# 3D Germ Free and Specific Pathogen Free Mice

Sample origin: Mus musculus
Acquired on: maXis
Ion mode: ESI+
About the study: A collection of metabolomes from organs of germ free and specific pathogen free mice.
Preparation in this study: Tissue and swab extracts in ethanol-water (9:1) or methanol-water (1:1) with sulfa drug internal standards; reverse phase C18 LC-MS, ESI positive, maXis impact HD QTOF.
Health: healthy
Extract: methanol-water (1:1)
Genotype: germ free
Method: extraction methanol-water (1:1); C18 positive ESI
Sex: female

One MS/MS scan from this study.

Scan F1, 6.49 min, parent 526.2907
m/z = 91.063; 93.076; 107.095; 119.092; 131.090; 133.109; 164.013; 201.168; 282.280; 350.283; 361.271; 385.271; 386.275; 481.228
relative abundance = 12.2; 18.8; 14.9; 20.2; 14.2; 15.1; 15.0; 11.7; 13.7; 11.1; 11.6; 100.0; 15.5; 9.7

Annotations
F1 (526.2907): lysophosphatidylethanolamine; LPE 22:6; C27H44NO7P; [M+H]+.
Peak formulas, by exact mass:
- 282.280: C18H36NO+
